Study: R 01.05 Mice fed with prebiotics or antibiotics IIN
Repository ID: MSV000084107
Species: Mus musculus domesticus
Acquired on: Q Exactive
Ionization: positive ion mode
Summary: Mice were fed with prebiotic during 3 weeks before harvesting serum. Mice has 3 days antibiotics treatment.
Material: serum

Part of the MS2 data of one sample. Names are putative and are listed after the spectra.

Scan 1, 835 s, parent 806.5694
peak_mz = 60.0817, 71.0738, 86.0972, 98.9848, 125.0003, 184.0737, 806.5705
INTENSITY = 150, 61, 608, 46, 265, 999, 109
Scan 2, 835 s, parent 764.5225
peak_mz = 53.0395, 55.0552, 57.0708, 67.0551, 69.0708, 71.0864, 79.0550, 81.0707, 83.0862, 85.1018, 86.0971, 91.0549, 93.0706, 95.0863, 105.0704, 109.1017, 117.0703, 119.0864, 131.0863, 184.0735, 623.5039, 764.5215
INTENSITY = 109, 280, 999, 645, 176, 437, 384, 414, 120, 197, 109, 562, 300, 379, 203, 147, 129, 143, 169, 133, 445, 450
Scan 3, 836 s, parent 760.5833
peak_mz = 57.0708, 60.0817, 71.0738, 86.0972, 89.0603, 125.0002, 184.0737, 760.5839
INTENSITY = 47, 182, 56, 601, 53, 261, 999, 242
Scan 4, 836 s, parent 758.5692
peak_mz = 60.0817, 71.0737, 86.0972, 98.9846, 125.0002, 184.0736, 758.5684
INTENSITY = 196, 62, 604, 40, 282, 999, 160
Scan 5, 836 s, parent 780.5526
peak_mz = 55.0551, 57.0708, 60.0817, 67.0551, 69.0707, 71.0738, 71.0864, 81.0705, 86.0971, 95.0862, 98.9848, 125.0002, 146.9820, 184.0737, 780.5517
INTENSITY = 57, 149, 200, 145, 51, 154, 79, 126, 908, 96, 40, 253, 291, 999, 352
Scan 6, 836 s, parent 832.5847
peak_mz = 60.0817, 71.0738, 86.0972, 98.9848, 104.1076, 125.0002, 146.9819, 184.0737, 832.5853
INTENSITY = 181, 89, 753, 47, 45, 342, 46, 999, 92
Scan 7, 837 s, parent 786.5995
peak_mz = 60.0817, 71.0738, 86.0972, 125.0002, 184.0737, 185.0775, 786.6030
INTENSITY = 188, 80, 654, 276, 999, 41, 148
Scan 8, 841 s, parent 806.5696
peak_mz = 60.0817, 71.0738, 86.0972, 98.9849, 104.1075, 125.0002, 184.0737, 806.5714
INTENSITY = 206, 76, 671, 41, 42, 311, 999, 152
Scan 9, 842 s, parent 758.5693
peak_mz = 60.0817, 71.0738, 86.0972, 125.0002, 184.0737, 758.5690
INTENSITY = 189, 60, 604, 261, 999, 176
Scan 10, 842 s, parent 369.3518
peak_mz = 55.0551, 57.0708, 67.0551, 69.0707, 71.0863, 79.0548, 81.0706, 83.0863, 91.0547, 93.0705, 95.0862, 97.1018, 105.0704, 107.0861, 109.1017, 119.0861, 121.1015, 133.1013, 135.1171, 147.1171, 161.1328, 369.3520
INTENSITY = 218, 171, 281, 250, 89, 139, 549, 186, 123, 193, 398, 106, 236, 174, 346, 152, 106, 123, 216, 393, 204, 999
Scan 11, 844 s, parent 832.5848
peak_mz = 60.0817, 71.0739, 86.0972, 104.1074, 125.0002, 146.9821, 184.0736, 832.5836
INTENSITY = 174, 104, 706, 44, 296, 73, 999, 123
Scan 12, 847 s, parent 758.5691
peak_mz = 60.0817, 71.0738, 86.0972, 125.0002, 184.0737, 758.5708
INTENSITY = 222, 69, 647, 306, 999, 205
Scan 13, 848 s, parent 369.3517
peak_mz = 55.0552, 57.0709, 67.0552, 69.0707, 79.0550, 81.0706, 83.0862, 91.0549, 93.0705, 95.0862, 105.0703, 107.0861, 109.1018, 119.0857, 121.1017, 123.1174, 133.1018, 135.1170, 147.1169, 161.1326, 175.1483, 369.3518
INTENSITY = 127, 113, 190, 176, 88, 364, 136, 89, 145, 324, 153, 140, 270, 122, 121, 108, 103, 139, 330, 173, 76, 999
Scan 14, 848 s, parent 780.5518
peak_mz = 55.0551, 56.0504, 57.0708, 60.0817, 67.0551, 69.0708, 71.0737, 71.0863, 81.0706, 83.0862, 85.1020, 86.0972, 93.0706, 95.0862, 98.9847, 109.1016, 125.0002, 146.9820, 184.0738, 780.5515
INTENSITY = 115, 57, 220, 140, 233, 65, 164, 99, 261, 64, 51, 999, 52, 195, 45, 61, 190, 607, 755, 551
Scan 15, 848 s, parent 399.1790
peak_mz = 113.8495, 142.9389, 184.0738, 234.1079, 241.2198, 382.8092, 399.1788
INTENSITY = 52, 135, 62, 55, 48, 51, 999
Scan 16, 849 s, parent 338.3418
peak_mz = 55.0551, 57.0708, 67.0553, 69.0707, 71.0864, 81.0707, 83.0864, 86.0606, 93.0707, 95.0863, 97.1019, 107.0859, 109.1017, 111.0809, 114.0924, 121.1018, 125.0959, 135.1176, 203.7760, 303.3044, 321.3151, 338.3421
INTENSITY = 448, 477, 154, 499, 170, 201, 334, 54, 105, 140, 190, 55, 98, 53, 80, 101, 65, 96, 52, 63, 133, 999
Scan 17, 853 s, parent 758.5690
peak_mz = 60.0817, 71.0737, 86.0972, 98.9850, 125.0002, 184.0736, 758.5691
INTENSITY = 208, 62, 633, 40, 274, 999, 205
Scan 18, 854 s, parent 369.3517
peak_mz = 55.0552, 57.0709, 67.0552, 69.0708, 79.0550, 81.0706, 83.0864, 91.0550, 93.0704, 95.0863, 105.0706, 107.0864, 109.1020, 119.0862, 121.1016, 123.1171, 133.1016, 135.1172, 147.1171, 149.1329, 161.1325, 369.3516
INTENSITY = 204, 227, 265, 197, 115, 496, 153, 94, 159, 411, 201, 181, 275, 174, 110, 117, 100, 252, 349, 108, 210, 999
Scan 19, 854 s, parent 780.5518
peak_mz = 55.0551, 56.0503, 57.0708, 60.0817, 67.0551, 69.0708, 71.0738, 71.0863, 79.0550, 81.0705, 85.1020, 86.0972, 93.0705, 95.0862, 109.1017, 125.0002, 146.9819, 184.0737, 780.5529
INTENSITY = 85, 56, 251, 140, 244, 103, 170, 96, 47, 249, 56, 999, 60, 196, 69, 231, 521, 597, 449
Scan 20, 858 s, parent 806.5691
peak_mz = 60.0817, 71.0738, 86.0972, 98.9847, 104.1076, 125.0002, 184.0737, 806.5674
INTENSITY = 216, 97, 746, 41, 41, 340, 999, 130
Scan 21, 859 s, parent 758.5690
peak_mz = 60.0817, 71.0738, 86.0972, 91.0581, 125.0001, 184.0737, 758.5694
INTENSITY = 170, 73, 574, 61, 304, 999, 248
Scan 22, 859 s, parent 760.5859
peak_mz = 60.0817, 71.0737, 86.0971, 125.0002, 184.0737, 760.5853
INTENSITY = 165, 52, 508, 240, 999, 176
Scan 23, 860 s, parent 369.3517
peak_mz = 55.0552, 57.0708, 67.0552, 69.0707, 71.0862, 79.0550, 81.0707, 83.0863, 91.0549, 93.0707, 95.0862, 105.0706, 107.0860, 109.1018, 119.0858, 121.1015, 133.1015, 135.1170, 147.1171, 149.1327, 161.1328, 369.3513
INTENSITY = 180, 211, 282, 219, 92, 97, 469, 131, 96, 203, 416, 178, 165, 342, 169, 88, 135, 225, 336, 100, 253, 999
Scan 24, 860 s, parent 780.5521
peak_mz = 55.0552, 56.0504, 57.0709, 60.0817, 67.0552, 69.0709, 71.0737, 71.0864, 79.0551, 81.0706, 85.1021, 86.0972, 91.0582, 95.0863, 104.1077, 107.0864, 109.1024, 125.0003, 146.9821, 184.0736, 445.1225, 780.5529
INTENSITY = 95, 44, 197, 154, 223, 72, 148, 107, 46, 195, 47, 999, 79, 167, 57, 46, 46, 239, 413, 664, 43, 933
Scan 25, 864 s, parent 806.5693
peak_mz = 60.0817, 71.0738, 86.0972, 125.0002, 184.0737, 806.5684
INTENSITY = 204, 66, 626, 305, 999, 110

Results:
1 (806.5694): Level 3: PC 38:6 | C46H80NO8P | [M+H]+. Sum composition; the individual chains are not resolved.
Annotated peaks: 806.5705 C46H81NO8P+ precursor | 184.0737 C5H15NO4P+ | 125.0003 C2H6O4P+ | 98.9848 H4O4P+ | 86.0972 C5H12N+ | 60.0817 C3H10N+
2 (764.5225): Composition C43H75NO8P+; not identified further. Class: Glycerophospholipids.
Annotated peaks: 764.5215 C43H75NO8P+ precursor | 184.0735 C5H15NO4P+ | 131.0863 C10H11+ | 119.0864 C9H11+ | 117.0703 C9H9+ | 109.1017 C8H13+ | 105.0704 C8H9+ | 95.0863 C7H11+ | 93.0706 C7H9+ | 91.0549 C7H7+ | 86.0971 C5H12N+ | 85.1018 C6H13+ | 83.0862 C6H11+ | 81.0707 C6H9+ | 79.0550 C6H7+ | 71.0864 C5H11+ | 69.0708 C5H9+ | 67.0551 C5H7+ | 57.0708 C4H9+ | 55.0552 C4H7+ | 53.0395 C4H5+
3 (760.5833): phosphatidylcholine; PC 34:1; C42H82NO8P; [M+H]+.
Annotated peaks: 760.5839 C42H83NO8P+ precursor | 184.0737 C5H15NO4P+ | 125.0002 C2H6O4P+ | 86.0972 C5H12N+ | 60.0817 C3H10N+ | 57.0708 C4H9+
4 (758.5692): Fragments are those of a phosphatidylcholine. Mass fits PC 34:2, C42H80NO8P, as [M+H]+.
Annotated peaks: 758.5684 C42H81NO8P+ precursor | 184.0736 C5H15NO4P+ | 125.0002 C2H6O4P+ | 98.9846 H4O4P+ | 86.0972 C5H12N+ | 60.0817 C3H10N+
5 (780.5526): Composition C42H80NNaO8P+; not identified further. Class: Glycerophospholipids. This ion alone may not settle the call. Confidence 0.97.
Annotated peaks: 780.5517 C42H80NNaO8P+ precursor | 146.9820 C2H5NaO4P+ | 95.0862 C7H11+ | 86.0971 C5H12N+ | 81.0705 C6H9+ | 71.0864 C5H11+ | 69.0707 C5H9+ | 67.0551 C5H7+ | 60.0817 C3H10N+ | 57.0708 C4H9+ | 55.0551 C4H7+
6 (832.5847): Lipid PC 40:7 (C48H82NO8P, [M+H]+); chains and positions are not fixed. Confidence 0.93.
Annotated peaks: 832.5853 C48H83NO8P+ precursor | 184.0737 C5H15NO4P+ | 125.0002 C2H6O4P+ | 104.1076 C5H14NO+ | 98.9848 H4O4P+ | 86.0972 C5H12N+ | 60.0817 C3H10N+
7 (786.5995): phosphatidylcholine; PC 36:2; C44H84NO8P; [M+H]+. Sum composition; the individual chains are not resolved.
Annotated peaks: 786.6030 C44H85NO8P+ precursor | 184.0737 C5H15NO4P+ | 125.0002 C2H6O4P+ | 86.0972 C5H12N+ | 60.0817 C3H10N+
8 (806.5696): Level 3: PC 38:6 | C46H80NO8P | [M+H]+. Only the total of carbons and double bonds is known.
Annotated peaks: 806.5714 C46H81NO8P+ precursor | 184.0737 C5H15NO4P+ | 125.0002 C2H6O4P+ | 104.1075 C5H14NO+ | 98.9849 H4O4P+ | 86.0972 C5H12N+ | 60.0817 C3H10N+
9 (758.5693): Level 3: PC 34:2 | C42H80NO8P | [M+H]+.
Annotated peaks: 758.5690 C42H81NO8P+ precursor | 184.0737 C5H15NO4P+ | 125.0002 C2H6O4P+ | 86.0972 C5H12N+ | 60.0817 C3H10N+
10 (369.3518): Composition C27H45+; not identified further. Class: Steroids and steroid derivatives. Confidence 1.00.
Annotated peaks: 369.3520 C27H45+ precursor | 161.1328 C12H17+ | 147.1171 C11H15+ | 135.1171 C10H15+ | 133.1013 C10H13+ | 121.1015 C9H13+ | 119.0861 C9H11+ | 109.1017 C8H13+ | 107.0861 C8H11+ | 105.0704 C8H9+ | 97.1018 C7H13+ | 95.0862 C7H11+ | 93.0705 C7H9+ | 91.0547 C7H7+ | 83.0863 C6H11+ | 81.0706 C6H9+ | 79.0548 C6H7+ | 71.0863 C5H11+ | 69.0707 C5H9+ | 67.0551 C5H7+ | 57.0708 C4H9+ | 55.0551 C4H7+
11 (832.5848): Lipid PC 40:7 (C48H82NO8P, [M+H]+); chains and positions are not fixed. Confidence 0.93.
Annotated peaks: 832.5836 C48H83NO8P+ precursor | 184.0736 C5H15NO4P+ | 125.0002 C2H6O4P+ | 104.1074 C5H14NO+ | 86.0972 C5H12N+ | 60.0817 C3H10N+
12 (758.5691): [M+H]+ of PC 34:2, C42H80NO8P (rule-based lipid annotation). Only the total of carbons and double bonds is known.
Annotated peaks: 758.5708 C42H81NO8P+ precursor | 184.0737 C5H15NO4P+ | 125.0002 C2H6O4P+ | 86.0972 C5H12N+ | 60.0817 C3H10N+
13 (369.3517): Composition C27H45+; not identified further. Class: Steroids and steroid derivatives. Confidence 1.00.
Annotated peaks: 369.3518 C27H45+ precursor | 175.1483 C13H19+ | 161.1326 C12H17+ | 147.1169 C11H15+ | 135.1170 C10H15+ | 133.1018 C10H13+ | 123.1174 C9H15+ | 121.1017 C9H13+ | 119.0857 C9H11+ | 109.1018 C8H13+ | 107.0861 C8H11+ | 105.0703 C8H9+ | 95.0862 C7H11+ | 93.0705 C7H9+ | 91.0549 C7H7+ | 83.0862 C6H11+ | 81.0706 C6H9+ | 79.0550 C6H7+ | 69.0707 C5H9+ | 67.0552 C5H7+ | 57.0709 C4H9+ | 55.0552 C4H7+
14 (780.5518): Lipid PC 34:2 (C42H80NO8P, [M+Na]+); chains and positions are not fixed. This ion alone may not settle the call.
Annotated peaks: 780.5515 C42H80NNaO8P+ precursor | 146.9820 C2H5NaO4P+ | 109.1016 C8H13+ | 95.0862 C7H11+ | 93.0706 C7H9+ | 86.0972 C5H12N+ | 85.1020 C6H13+ | 83.0862 C6H11+ | 81.0706 C6H9+ | 71.0863 C5H11+ | 69.0708 C5H9+ | 67.0551 C5H7+ | 60.0817 C3H10N+ | 57.0708 C4H9+ | 56.0504 C3H6N+ | 55.0551 C4H7+
15 (399.1790): Unassigned.
16 (338.3418): Likely formula C22H43NO ([M+H]+, ion C22H44NO+). Class: Fatty Acyls.
Annotated peaks: 338.3421 C22H44NO+ precursor | 135.1176 C10H15+ | 125.0959 C8H13O+ | 121.1018 C9H13+ | 114.0924 C6H12NO+ | 111.0809 C7H11O+ | 109.1017 C8H13+ | 107.0859 C8H11+ | 97.1019 C7H13+ | 95.0863 C7H11+ | 93.0707 C7H9+ | 86.0606 C4H8NO+ | 83.0864 C6H11+ | 81.0707 C6H9+ | 71.0864 C5H11+ | 69.0707 C5H9+ | 67.0553 C5H7+ | 57.0708 C4H9+ | 55.0551 C4H7+
17 (758.5690): Level 3: PC 34:2 | C42H80NO8P | [M+H]+.
Annotated peaks: 758.5691 C42H81NO8P+ precursor | 184.0736 C5H15NO4P+ | 125.0002 C2H6O4P+ | 98.9850 H4O4P+ | 86.0972 C5H12N+ | 60.0817 C3H10N+
18 (369.3517): Composition C27H45+; not identified further. Class: Steroids and steroid derivatives.
Annotated peaks: 369.3516 C27H45+ precursor | 161.1325 C12H17+ | 149.1329 C11H17+ | 147.1171 C11H15+ | 135.1172 C10H15+ | 133.1016 C10H13+ | 123.1171 C9H15+ | 121.1016 C9H13+ | 119.0862 C9H11+ | 109.1020 C8H13+ | 107.0864 C8H11+ | 105.0706 C8H9+ | 95.0863 C7H11+ | 93.0704 C7H9+ | 91.0550 C7H7+ | 83.0864 C6H11+ | 81.0706 C6H9+ | 79.0550 C6H7+ | 69.0708 C5H9+ | 67.0552 C5H7+ | 57.0709 C4H9+ | 55.0552 C4H7+
19 (780.5518): Lipid PC 34:2 (C42H80NO8P, [M+Na]+); chains and positions are not fixed. This ion alone may not settle the call. Confidence 0.93.
Annotated peaks: 780.5529 C42H80NNaO8P+ precursor | 146.9819 C2H5NaO4P+ | 109.1017 C8H13+ | 95.0862 C7H11+ | 93.0705 C7H9+ | 86.0972 C5H12N+ | 85.1020 C6H13+ | 81.0705 C6H9+ | 79.0550 C6H7+ | 71.0863 C5H11+ | 69.0708 C5H9+ | 67.0551 C5H7+ | 60.0817 C3H10N+ | 57.0708 C4H9+ | 56.0503 C3H6N+ | 55.0551 C4H7+
20 (806.5691): Lipid PC 38:6 (C46H80NO8P, [M+H]+); chains and positions are not fixed. Confidence 0.92.
Annotated peaks: 806.5674 C46H81NO8P+ precursor | 184.0737 C5H15NO4P+ | 125.0002 C2H6O4P+ | 104.1076 C5H14NO+ | 98.9847 H4O4P+ | 86.0972 C5H12N+ | 60.0817 C3H10N+
21 (758.5690): Fragments are those of a phosphatidylcholine. Mass fits PC 34:2, C42H80NO8P, as [M+H]+.
Annotated peaks: 758.5694 C42H81NO8P+ precursor | 184.0737 C5H15NO4P+ | 125.0001 C2H6O4P+ | 86.0972 C5H12N+ | 60.0817 C3H10N+
22 (760.5859): Lipid: PC 34:1 (C42H82NO8P, [M+H]+).
Annotated peaks: 760.5853 C42H83NO8P+ precursor | 184.0737 C5H15NO4P+ | 125.0002 C2H6O4P+ | 86.0971 C5H12N+ | 60.0817 C3H10N+
23 (369.3517): Composition C27H45+; not identified further. Class: Steroids and steroid derivatives. Confidence 1.00.
Annotated peaks: 369.3513 C27H45+ precursor | 161.1328 C12H17+ | 149.1327 C11H17+ | 147.1171 C11H15+ | 135.1170 C10H15+ | 133.1015 C10H13+ | 121.1015 C9H13+ | 119.0858 C9H11+ | 109.1018 C8H13+ | 107.0860 C8H11+ | 105.0706 C8H9+ | 95.0862 C7H11+ | 93.0707 C7H9+ | 91.0549 C7H7+ | 83.0863 C6H11+ | 81.0707 C6H9+ | 79.0550 C6H7+ | 71.0862 C5H11+ | 69.0707 C5H9+ | 67.0552 C5H7+ | 57.0708 C4H9+ | 55.0552 C4H7+
24 (780.5521): Lipid PC 34:2 (C42H80NO8P, [M+Na]+); chains and positions are not fixed. This ion alone may not settle the call.
Annotated peaks: 780.5529 C42H80NNaO8P+ precursor | 146.9821 C2H5NaO4P+ | 109.1024 C8H13+ | 107.0864 C8H11+ | 104.1077 C5H14NO+ | 95.0863 C7H11+ | 86.0972 C5H12N+ | 85.1021 C6H13+ | 81.0706 C6H9+ | 79.0551 C6H7+ | 71.0864 C5H11+ | 69.0709 C5H9+ | 67.0552 C5H7+ | 60.0817 C3H10N+ | 57.0709 C4H9+ | 56.0504 C3H6N+ | 55.0552 C4H7+
25 (806.5693): Lipid PC 38:6 (C46H80NO8P, [M+H]+); chains and positions are not fixed.
Annotated peaks: 806.5684 C46H81NO8P+ precursor | 184.0737 C5H15NO4P+ | 125.0002 C2H6O4P+ | 86.0972 C5H12N+ | 60.0817 C3H10N+
